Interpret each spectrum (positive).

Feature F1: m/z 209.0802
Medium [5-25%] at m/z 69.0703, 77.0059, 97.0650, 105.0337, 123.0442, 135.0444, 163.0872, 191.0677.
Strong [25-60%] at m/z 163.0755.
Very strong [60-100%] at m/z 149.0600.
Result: Composition C11H13O4+; not identified further. RT 66 s.
Peak assignments: 69.0703 C5H9+; 97.0650 C6H9O+; 105.0337 C7H5O+; 123.0442 C7H7O2+; 135.0444 C8H7O2+; 149.0600 C9H9O2+; 163.0755 C10H11O2+

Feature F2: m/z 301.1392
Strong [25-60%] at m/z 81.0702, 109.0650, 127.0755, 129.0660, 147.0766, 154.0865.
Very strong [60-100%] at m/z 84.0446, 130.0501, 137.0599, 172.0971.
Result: Ion C13H21N2O6+, likely [M+H]+ of C13H20N2O6; structure open. RT 66 s.
Peak assignments: 81.0702 C6H9+; 84.0446 C4H6NO+; 109.0650 C7H9O+; 127.0755 C7H11O2+; 129.0660 C5H9N2O2+; 130.0501 C5H8NO3+; 137.0599 C8H9O2+; 147.0766 C5H11N2O3+; 154.0865 C8H12NO2+; 172.0971 C8H14NO3+

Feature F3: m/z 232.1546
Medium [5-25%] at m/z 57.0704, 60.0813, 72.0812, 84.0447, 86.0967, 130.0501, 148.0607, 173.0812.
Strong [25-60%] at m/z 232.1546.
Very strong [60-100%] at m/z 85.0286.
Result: acylcarnitine; CAR 4:0; C11H21NO4; [M+H]+. RT 67 s.
Peak assignments: 57.0704 C4H9+; 60.0813 C3H10N+; 72.0812 C4H10N+; 84.0447 C4H6NO+; 85.0286 C4H5O2+; 86.0967 C5H12N+; 130.0501 C5H8NO3+; 148.0607 C5H10NO4+; 173.0812 C8H13O4+; 232.1546 C11H22NO4+ (precursor)

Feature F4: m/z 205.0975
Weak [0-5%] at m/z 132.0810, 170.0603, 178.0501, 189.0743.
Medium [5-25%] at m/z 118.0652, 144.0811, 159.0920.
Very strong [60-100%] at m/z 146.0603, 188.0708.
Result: Tryptophan, C11H12N2O2, [M+H]+, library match (level 2). SMILES C(c1c[nH]c2ccccc12)C(N)C(=O)O The spectrum does not separate it from O=C(O)CNCc1c[nH]c2ccccc12. RT 67 s.
Peak assignments: 118.0652 C8H8N+; 132.0810 C9H10N+; 144.0811 C10H10N+; 146.0603 C9H8NO+; 159.0920 C10H11N2+; 170.0603 C11H8NO+; 188.0708 C11H10NO2+

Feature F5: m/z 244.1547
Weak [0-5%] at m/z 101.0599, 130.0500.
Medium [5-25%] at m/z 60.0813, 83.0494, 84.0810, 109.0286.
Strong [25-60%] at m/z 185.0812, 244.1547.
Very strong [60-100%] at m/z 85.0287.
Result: Composition C12H22NO4+; not identified further. Likely class: Fatty Acyls. RT 69 s.
Peak assignments: 60.0813 C3H10N+; 83.0494 C5H7O+; 84.0810 C5H10N+; 85.0287 C4H5O2+; 101.0599 C5H9O2+; 109.0286 C6H5O2+; 130.0500 C5H8NO3+; 185.0812 C9H13O4+; 244.1547 C12H22NO4+ (precursor)

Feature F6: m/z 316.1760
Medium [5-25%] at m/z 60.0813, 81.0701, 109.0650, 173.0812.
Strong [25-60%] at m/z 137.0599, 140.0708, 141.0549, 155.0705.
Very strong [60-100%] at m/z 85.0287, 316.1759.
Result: Level 3: CAR 8:2;O2 | C15H25NO6 | [M+H]+. RT 71 s.
Peak assignments: 60.0813 C3H10N+; 81.0701 C6H9+; 85.0287 C4H5O2+; 109.0650 C7H9O+; 137.0599 C8H9O2+; 140.0708 C7H10NO2+; 141.0549 C7H9O3+; 155.0705 C8H11O3+; 173.0812 C8H13O4+; 316.1759 C15H26NO6+ (precursor)

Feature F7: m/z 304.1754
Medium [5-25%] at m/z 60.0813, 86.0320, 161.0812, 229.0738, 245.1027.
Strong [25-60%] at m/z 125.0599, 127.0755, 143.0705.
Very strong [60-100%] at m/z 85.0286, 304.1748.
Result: Lipid: CAR 7:1;O2 (C14H25NO6, [M+H]+). RT 72 s.
Peak assignments: 60.0813 C3H10N+; 85.0286 C4H5O2+; 125.0599 C7H9O2+; 127.0755 C7H11O2+; 143.0705 C7H11O3+; 161.0812 C7H13O4+; 245.1027 C11H17O6+; 304.1748 C14H26NO6+ (precursor)

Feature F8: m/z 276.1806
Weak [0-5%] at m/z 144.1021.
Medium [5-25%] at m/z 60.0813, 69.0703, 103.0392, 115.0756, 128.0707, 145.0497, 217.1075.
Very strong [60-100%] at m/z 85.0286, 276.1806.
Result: Level 3: CAR 6:0;O | C13H25NO5 | [M+H]+. Only the carbons, unsaturation and extra oxygens of the chain are known. RT 72 s.
Peak assignments: 60.0813 C3H10N+; 69.0703 C5H9+; 85.0286 C4H5O2+; 103.0392 C4H7O3+; 115.0756 C6H11O2+; 128.0707 C6H10NO2+; 144.1021 C7H14NO2+; 145.0497 C6H9O4+; 217.1075 C10H17O5+; 276.1806 C13H26NO5+ (precursor)

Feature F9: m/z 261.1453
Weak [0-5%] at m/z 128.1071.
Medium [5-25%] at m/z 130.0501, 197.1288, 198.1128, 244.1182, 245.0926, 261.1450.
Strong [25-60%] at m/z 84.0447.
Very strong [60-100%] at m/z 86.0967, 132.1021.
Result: C11H20N2O5, seen as [M+H]+. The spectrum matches gamma-Glutamylleucine, CC(C)CC(NC(=O)CCC(N)C(=O)O)C(=O)O (MSI level 2). Isomers are not excluded. RT 73 s.
Peak assignments: 84.0447 C4H6NO+; 86.0967 C5H12N+; 130.0501 C5H8NO3+; 132.1021 C6H14NO2+; 198.1128 C10H16NO3+; 244.1182 C11H18NO5+; 261.1450 C11H21N2O5+ (precursor)

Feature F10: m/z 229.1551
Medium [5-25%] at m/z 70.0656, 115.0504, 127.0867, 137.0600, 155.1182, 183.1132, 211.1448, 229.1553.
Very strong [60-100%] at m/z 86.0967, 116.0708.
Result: Ion C11H21N2O3+, likely [M+H]+ of C11H20N2O3; structure open. RT 76 s.
Peak assignments: 70.0656 C4H8N+; 86.0967 C5H12N+; 115.0504 C4H7N2O2+; 116.0708 C5H10NO2+; 127.0867 C6H11N2O+; 137.0600 C8H9O2+; 155.1182 C8H15N2O+; 183.1132 C9H15N2O2+; 211.1448 C11H19N2O2+; 229.1553 C11H21N2O3+ (precursor)
Chance of each structure for C11H20N2O3 [M+H]+: 0.09 Leucylproline, CC(C)CC(N)C(=O)N1CCCC1C(=O)O; 0.08 H-Ile-Pro-OH, CCC(C)C(N)C(=O)N1CCCC1C(=O)O; 0.83 none of these

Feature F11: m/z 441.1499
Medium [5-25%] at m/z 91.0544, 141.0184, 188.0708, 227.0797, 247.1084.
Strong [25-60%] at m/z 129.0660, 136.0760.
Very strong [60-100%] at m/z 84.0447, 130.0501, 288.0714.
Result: Ion C19H25N2O10+, likely [M+H]+ of C19H24N2O10; structure open. RT 78 s.
Peak assignments: 84.0447 C4H6NO+; 91.0544 C7H7+; 129.0660 C5H9N2O2+; 130.0501 C5H8NO3+; 136.0760 C8H10NO+; 141.0184 C6H5O4+; 188.0708 C11H10NO2+; 227.0797 C10H13NO5+•; 247.1084 C13H15N2O3+; 288.0714 C11H14NO8+
Chance of each structure for C19H24N2O10 [M+H]+: 0.13 NC(=O)CCC(NC(=O)Cc1ccccc1)C(=O)OC1OC(C(=O)O)C(O)C(O)C1O (in silico); 0.87 none of these

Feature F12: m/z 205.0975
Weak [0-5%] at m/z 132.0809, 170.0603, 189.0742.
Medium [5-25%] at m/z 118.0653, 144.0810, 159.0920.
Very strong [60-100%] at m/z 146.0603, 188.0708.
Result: C11H12N2O2, seen as [M+H]+. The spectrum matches Tryptophan, NC(Cc1c[nH]c2ccccc12)C(=O)O (MSI level 2). The isomer O=C(O)CNCc1c[nH]c2ccccc12 fits about as well. RT 78 s.
Peak assignments: 118.0653 C8H8N+; 132.0809 C9H10N+; 144.0810 C10H10N+; 146.0603 C9H8NO+; 159.0920 C10H11N2+; 170.0603 C11H8NO+; 188.0708 C11H10NO2+

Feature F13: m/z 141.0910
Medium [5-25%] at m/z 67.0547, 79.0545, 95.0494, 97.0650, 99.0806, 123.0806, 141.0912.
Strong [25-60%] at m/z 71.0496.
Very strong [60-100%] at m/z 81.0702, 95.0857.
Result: Composition C8H13O2+; not identified further. RT 79 s.
Peak assignments: 67.0547 C5H7+; 71.0496 C4H7O+; 79.0545 C6H7+; 81.0702 C6H9+; 95.0494 C6H7O+; 95.0857 C7H11+; 97.0650 C6H9O+; 99.0806 C6H11O+; 123.0806 C8H11O+; 141.0912 C8H13O2+ (precursor)
Chance of each structure for C8H14O3 [M+H-H2O]+: 0.10 4-keto-n-caprylic acid, CCCCC(=O)CCC(=O)O; 0.90 none of these

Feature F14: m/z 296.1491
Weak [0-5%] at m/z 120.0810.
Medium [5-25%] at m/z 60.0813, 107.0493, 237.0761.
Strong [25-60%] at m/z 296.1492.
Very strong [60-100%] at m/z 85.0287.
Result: Composition C15H22NO5+; not identified further. RT 79 s.
Peak assignments: 60.0813 C3H10N+; 85.0287 C4H5O2+; 107.0493 C7H7O+; 120.0810 C8H10N+; 237.0761 C12H13O5+; 296.1492 C15H22NO5+ (precursor)
Chance of each structure for C15H21NO5 [M+H]+: 0.28 4-hydroxyphenylacetoylcarnitine, C[N+](C)(C)CC(CC(=O)[O-])OC(=O)Cc1ccc(O)cc1; 0.03 C[N+](C)(C)CC(CC(=O)[O-])OC(=O)Cc1cccc(O)c1 (in silico); 0.69 none of these

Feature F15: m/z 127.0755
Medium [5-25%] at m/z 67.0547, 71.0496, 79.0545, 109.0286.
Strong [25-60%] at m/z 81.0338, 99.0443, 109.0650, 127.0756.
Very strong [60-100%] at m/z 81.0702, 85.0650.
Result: Composition C7H11O2+; not identified further. RT 81 s.
Peak assignments: 67.0547 C5H7+; 71.0496 C4H7O+; 79.0545 C6H7+; 81.0338 C5H5O+; 81.0702 C6H9+; 85.0650 C5H9O+; 99.0443 C5H7O2+; 109.0650 C7H9O+; 127.0756 C7H11O2+ (precursor)

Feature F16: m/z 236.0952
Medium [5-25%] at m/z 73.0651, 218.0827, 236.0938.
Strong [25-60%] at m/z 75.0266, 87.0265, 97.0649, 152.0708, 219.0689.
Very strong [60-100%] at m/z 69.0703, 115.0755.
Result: Ion C9H18NO4S+, likely [M+H]+ of C9H17NO4S; structure open. Likely class: Carboxylic acids and derivatives. RT 84 s.
Peak assignments: 69.0703 C5H9+; 73.0651 C4H9O+; 75.0266 C3H7S+; 87.0265 C4H7S+; 97.0649 C6H9O+; 115.0755 C6H11O2+; 152.0708 C8H10NO2+; 219.0689 C9H15O4S+; 236.0938 C9H18NO4S+ (precursor)
Chance of each structure for C9H17NO4S [M+H]+: 0.38 6-(2-amino-2-carboxyethyl)sulfanylhexanoic acid, NC(CSCCCCCC(=O)O)C(=O)O; 0.62 none of these

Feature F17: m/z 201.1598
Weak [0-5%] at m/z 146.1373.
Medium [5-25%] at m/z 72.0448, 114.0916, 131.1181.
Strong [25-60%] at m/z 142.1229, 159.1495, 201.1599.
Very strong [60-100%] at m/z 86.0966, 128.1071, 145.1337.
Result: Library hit: CCC(=O)NCCCCCNC(C)=O; C10H20N2O2; [M+H]+. RT 85 s.
Peak assignments: 72.0448 C3H6NO+; 86.0966 C5H12N+; 114.0916 C6H12NO+; 128.1071 C7H14NO+; 131.1181 C6H15N2O+; 142.1229 C8H16NO+ (piece *CCCCCNC(=O)CC); 145.1337 C7H17N2O+ (piece *NCCCCCNC(C)=O); 159.1495 C8H19N2O+; 201.1599 C10H21N2O2+ (precursor)

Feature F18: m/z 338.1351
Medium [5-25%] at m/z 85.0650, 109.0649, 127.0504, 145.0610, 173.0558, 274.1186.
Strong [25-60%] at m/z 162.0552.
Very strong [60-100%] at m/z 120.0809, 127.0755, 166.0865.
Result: Composition C15H20N3O6+; not identified further. RT 85 s.
Peak assignments: 85.0650 C5H9O+; 109.0649 C7H9O+; 120.0809 C8H10N+; 127.0504 C5H7N2O2+; 127.0755 C7H11O2+; 145.0610 C5H9N2O3+; 162.0552 C9H8NO2+; 166.0865 C9H12NO2+; 173.0558 C6H9N2O4+; 274.1186 C14H16N3O3+

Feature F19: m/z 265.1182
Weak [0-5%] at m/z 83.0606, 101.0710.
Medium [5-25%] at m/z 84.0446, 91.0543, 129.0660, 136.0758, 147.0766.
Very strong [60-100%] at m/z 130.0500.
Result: Neutral formula C13H16N2O4 ([M+H]+); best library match Phenylacetylglutamine, SMILES NC(=O)CCC(NC(=O)Cc1ccccc1)C(=O)O. RT 87 s.
Peak assignments: 83.0606 C4H7N2+; 84.0446 C4H6NO+; 91.0543 C7H7+ benzyl/tropylium; 101.0710 C4H9N2O+; 129.0660 C5H9N2O2+; 130.0500 C5H8NO3+ (piece *C(CCC(N)=O)C(=O)O); 136.0758 C8H10NO+ (piece *NC(=O)Cc1ccccc1); 147.0766 C5H11N2O3+ (piece *NC(CCC(N)=O)C(=O)O)

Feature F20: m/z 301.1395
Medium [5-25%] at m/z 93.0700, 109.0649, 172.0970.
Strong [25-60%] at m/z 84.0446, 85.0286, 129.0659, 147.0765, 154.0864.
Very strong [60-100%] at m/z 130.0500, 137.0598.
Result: Ion C13H21N2O6+, likely [M+H]+ of C13H20N2O6; structure open. RT 87 s.
Peak assignments: 84.0446 C4H6NO+; 85.0286 C4H5O2+; 93.0700 C7H9+; 109.0649 C7H9O+; 129.0659 C5H9N2O2+; 130.0500 C5H8NO3+; 137.0598 C8H9O2+; 147.0765 C5H11N2O3+; 154.0864 C8H12NO2+; 172.0970 C8H14NO3+

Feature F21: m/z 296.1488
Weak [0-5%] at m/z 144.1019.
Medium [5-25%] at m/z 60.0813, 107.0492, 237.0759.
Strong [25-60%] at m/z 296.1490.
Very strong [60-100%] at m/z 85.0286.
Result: Composition C15H22NO5+; not identified further. RT 90 s.
Peak assignments: 60.0813 C3H10N+; 85.0286 C4H5O2+; 107.0492 C7H7O+; 237.0759 C12H13O5+; 296.1490 C15H22NO5+ (precursor)
Chance of each structure for C15H21NO5 [M+H]+: 0.28 4-hydroxyphenylacetoylcarnitine, C[N+](C)(C)CC(CC(=O)[O-])OC(=O)Cc1ccc(O)cc1; 0.03 C[N+](C)(C)CC(CC(=O)[O-])OC(=O)Cc1cccc(O)c1 (in silico); 0.69 none of these

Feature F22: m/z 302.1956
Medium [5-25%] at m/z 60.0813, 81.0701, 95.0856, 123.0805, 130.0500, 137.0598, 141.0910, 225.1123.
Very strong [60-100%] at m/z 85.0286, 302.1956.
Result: [M+H]+ of CAR 8:1;O, C15H27NO5 (rule-based lipid annotation). RT 91 s.
Peak assignments: 60.0813 C3H10N+; 81.0701 C6H9+; 85.0286 C4H5O2+; 95.0856 C7H11+; 123.0805 C8H11O+; 130.0500 C5H8NO3+; 137.0598 C8H9O2+; 141.0910 C8H13O2+; 225.1123 C12H17O4+; 302.1956 C15H28NO5+ (precursor)

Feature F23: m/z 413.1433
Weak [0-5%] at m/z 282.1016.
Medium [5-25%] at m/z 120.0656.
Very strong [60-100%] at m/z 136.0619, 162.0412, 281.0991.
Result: [M+H]+, C15H20N6O8, CC(O)C(NC(=O)Nc1ncnc2c1ncn2C1OC(CO)C(O)C1O)C(=O)O, N6-Threonylcarbamoyladenosine [level 2]. RT 92 s.
Peak assignments: 120.0656 C4H10NO3+ (piece *NC(C(=O)O)C(C)O); 136.0619 C5H6N5+ protonated adenine; 162.0412 C6H4N5O+

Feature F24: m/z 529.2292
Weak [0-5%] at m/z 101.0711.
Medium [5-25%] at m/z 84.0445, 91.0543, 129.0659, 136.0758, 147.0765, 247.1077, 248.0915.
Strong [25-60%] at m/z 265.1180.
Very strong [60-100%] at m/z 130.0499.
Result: Composition C26H33N4O8+; not identified further. RT 96 s.
Peak assignments: 84.0445 C4H6NO+; 91.0543 C7H7+; 129.0659 C5H9N2O2+; 130.0499 C5H8NO3+; 136.0758 C8H10NO+; 147.0765 C5H11N2O3+; 247.1077 C13H15N2O3+; 248.0915 C13H14NO4+; 265.1180 C13H17N2O4+
Chance of each structure for C13H16N2O4 [2M+H]+: 0.30 Phenylacetylglutamine, NC(=O)CCC(NC(=O)Cc1ccccc1)C(=O)O; 0.70 none of these

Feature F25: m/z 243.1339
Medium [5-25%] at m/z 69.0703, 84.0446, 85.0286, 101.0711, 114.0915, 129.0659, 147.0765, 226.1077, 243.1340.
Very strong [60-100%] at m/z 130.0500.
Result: Composition C11H19N2O4+; not identified further. RT 96 s.
Peak assignments: 69.0703 C5H9+; 84.0446 C4H6NO+; 85.0286 C4H5O2+; 101.0711 C4H9N2O+; 114.0915 C6H12NO+; 129.0659 C5H9N2O2+; 130.0500 C5H8NO3+; 147.0765 C5H11N2O3+; 226.1077 C11H16NO4+; 243.1340 C11H19N2O4+ (precursor)

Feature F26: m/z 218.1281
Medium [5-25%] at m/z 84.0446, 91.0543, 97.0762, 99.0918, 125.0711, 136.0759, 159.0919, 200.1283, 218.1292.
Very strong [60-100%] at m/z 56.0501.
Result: Formula C12H15N3O, ion [M+H]+. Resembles Noramidopyrine (CNc1c(C)n(C)n(-c2ccccc2)c1=O) but not peak for peak; possibly an isomer. RT 97 s.
Peak assignments: 56.0501 C3H6N+; 97.0762 C5H9N2+; 159.0919 C10H11N2+; 218.1292 C12H16N3O+ (precursor)

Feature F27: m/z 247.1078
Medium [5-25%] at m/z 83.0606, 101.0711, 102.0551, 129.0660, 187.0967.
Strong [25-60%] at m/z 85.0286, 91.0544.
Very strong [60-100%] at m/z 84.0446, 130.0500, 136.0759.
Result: [M+H-H2O]+ of C13H16N2O4: Phenylacetylglutamine, NC(=O)CCC(NC(=O)Cc1ccccc1)C(=O)O. Likely class: Carboxylic acids and derivatives. RT 97 s.
Peak assignments: 83.0606 C4H7N2+; 84.0446 C4H6NO+; 85.0286 C4H5O2+; 91.0544 C7H7+ benzyl/tropylium; 101.0711 C4H9N2O+; 102.0551 C4H8NO2+; 129.0660 C5H9N2O2+; 130.0500 C5H8NO3+ (piece *C(CCC(N)=O)C(=O)O); 136.0759 C8H10NO+ (piece *NC(=O)Cc1ccccc1)
Chance of each structure: 0.90 Phenylacetylglutamine, NC(=O)CCC(NC(=O)Cc1ccccc1)C(=O)O as [M+H-H2O]+; 0.07 Antineoplaston A10, O=C1CCC(NC(=O)Cc2ccccc2)C(=O)N1 as [M+H]+; 0.03 none of these

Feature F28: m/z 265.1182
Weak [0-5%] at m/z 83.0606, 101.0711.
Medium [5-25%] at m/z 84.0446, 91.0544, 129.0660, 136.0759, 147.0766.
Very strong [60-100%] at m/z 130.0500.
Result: Neutral formula C13H16N2O4 ([M+H]+); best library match Phenylacetylglutamine, SMILES NC(=O)CCC(NC(=O)Cc1ccccc1)C(=O)O. RT 98 s.
Peak assignments: 83.0606 C4H7N2+; 84.0446 C4H6NO+; 91.0544 C7H7+ benzyl/tropylium; 101.0711 C4H9N2O+; 129.0660 C5H9N2O2+; 130.0500 C5H8NO3+ (piece *C(CCC(N)=O)C(=O)O); 136.0759 C8H10NO+ (piece *NC(=O)Cc1ccccc1); 147.0766 C5H11N2O3+ (piece *NC(CCC(N)=O)C(=O)O)

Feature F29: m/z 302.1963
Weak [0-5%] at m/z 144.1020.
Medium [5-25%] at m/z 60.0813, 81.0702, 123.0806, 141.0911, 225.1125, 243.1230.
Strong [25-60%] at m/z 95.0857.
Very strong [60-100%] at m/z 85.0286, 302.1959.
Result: CAR 8:1;O, C15H27NO5, [M+H]+; acylcarnitine by its class-specific fragments. RT 101 s.
Peak assignments: 60.0813 C3H10N+; 81.0702 C6H9+; 85.0286 C4H5O2+; 95.0857 C7H11+; 123.0806 C8H11O+; 141.0911 C8H13O2+; 144.1020 C7H14NO2+; 225.1125 C12H17O4+; 243.1230 C12H19O5+; 302.1959 C15H28NO5+ (precursor)

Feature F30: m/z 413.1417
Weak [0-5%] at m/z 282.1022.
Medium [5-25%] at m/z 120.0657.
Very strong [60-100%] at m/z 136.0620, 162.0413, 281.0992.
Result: N6-Threonylcarbamoyladenosine, C15H20N6O8, [M+H]+, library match (level 2). SMILES OC1C(O)C(CO)OC1n1cnc2c(NC(=O)NC(C(=O)O)C(C)O)ncnc21. RT 102 s.
Peak assignments: 120.0657 C4H10NO3+ (piece *NC(C(=O)O)C(C)O); 136.0620 C5H6N5+ protonated adenine; 162.0413 C6H4N5O+; 281.0992 C10H13N6O4+ (piece *n1cnc2c(NC(=O)NC(C(=O)O)C(C)O)ncnc21)

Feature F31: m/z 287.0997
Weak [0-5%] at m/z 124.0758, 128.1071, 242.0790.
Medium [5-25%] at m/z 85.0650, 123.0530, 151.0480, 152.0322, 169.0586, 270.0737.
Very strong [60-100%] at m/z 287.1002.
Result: [M+Na]+ of C13H16N2O4: Phenylacetylglutamine, NC(=O)CCC(NC(=O)Cc1ccccc1)C(=O)O. Likely class: Carboxylic acids and derivatives. RT 103 s.
Peak assignments: 85.0650 C5H9O+; 123.0530 C4H8N2NaO+; 124.0758 C7H10NO+; 128.1071 C7H14NO+; 151.0480 C5H8N2NaO2+; 152.0322 C5H7NNaO3+; 169.0586 C5H10N2NaO3+; 242.0790 C12H13NNaO3+; 270.0737 C13H13NNaO4+; 287.1002 C13H16N2NaO4+ (precursor)
Chance of each structure for C13H16N2O4 [M+Na]+: 0.91 Phenylacetylglutamine, NC(=O)CCC(NC(=O)Cc1ccccc1)C(=O)O; 0.09 none of these

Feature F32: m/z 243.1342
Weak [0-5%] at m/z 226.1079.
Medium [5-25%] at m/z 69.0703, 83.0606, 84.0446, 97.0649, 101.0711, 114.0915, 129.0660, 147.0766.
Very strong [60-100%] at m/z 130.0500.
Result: Composition C11H19N2O4+; not identified further. Likely class: Carboxylic acids and derivatives. RT 107 s.
Peak assignments: 69.0703 C5H9+; 83.0606 C4H7N2+; 84.0446 C4H6NO+; 97.0649 C6H9O+; 101.0711 C4H9N2O+; 114.0915 C6H12NO+; 129.0660 C5H9N2O2+; 130.0500 C5H8NO3+; 147.0766 C5H11N2O3+

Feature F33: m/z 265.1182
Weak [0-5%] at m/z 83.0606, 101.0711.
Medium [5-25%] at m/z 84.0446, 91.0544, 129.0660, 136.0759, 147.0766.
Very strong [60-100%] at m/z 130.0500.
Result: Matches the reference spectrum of Phenylacetylglutamine. Formula C13H16N2O4, ion [M+H]+, structure NC(=O)CCC(NC(=O)Cc1ccccc1)C(=O)O. RT 108 s.
Peak assignments: 83.0606 C4H7N2+; 84.0446 C4H6NO+; 91.0544 C7H7+ benzyl/tropylium; 101.0711 C4H9N2O+; 129.0660 C5H9N2O2+; 130.0500 C5H8NO3+ (piece *C(CCC(N)=O)C(=O)O); 136.0759 C8H10NO+ (piece *NC(=O)Cc1ccccc1); 147.0766 C5H11N2O3+ (piece *NC(CCC(N)=O)C(=O)O)

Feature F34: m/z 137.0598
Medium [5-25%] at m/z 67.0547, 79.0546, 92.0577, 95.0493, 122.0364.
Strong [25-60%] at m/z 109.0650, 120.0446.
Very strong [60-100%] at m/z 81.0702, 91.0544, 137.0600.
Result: Composition C8H9O2+; not identified further. Possibly formed in the source. RT 109 s.
Peak assignments: 67.0547 C5H7+; 79.0546 C6H7+; 81.0702 C6H9+; 91.0544 C7H7+; 95.0493 C6H7O+; 109.0650 C7H9O+; 122.0364 C7H6O2+•; 137.0600 C8H9O2+ (precursor)

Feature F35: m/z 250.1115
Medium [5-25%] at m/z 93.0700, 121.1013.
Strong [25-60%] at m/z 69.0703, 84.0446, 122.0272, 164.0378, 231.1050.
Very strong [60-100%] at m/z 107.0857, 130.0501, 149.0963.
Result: Ion C10H20NO4S+, likely [M+H]+ of C10H19NO4S; structure open. RT 110 s.
Peak assignments: 69.0703 C5H9+; 84.0446 C4H6NO+; 93.0700 C7H9+; 107.0857 C8H11+; 121.1013 C9H13+; 122.0272 C3H8NO2S+; 130.0501 C5H8NO3+; 149.0963 C10H13O+; 164.0378 C5H10NO3S+

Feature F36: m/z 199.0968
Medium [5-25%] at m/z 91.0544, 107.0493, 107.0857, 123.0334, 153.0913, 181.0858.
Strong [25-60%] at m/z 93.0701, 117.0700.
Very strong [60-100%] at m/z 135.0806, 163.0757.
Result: Composition C10H15O4+; not identified further. RT 113 s.
Peak assignments: 91.0544 C7H7+; 93.0701 C7H9+; 107.0493 C7H7O+; 107.0857 C8H11+; 117.0700 C9H9+; 135.0806 C9H11O+; 153.0913 C9H13O2+; 163.0757 C10H11O2+; 181.0858 C10H13O3+

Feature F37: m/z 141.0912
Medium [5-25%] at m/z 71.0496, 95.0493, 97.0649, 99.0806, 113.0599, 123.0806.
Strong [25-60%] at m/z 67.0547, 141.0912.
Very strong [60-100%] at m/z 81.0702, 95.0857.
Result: Composition C8H13O2+; not identified further. RT 114 s.
Peak assignments: 67.0547 C5H7+; 71.0496 C4H7O+; 81.0702 C6H9+; 95.0493 C6H7O+; 95.0857 C7H11+; 97.0649 C6H9O+; 99.0806 C6H11O+; 113.0599 C6H9O2+; 123.0806 C8H11O+; 141.0912 C8H13O2+ (precursor)

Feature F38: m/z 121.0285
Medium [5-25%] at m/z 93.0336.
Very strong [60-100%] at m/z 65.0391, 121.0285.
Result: Composition C7H5O2+; not identified further. RT 115 s.
Peak assignments: 65.0391 C5H5+; 93.0336 C6H5O+; 121.0285 C7H5O2+ (precursor)

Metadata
Organism or sample type: Homo sapiens
Instrument: Q Exactive
Study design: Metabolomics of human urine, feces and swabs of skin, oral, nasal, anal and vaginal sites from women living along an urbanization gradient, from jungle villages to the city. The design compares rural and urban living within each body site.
Clinical group: healthy
Extract: methanol
Material: urine
Method: C18 positive ESI, Q Exactive
Study: Amerindians UrbanizationGradient
Tags: feces, urine, skin, urban
Repository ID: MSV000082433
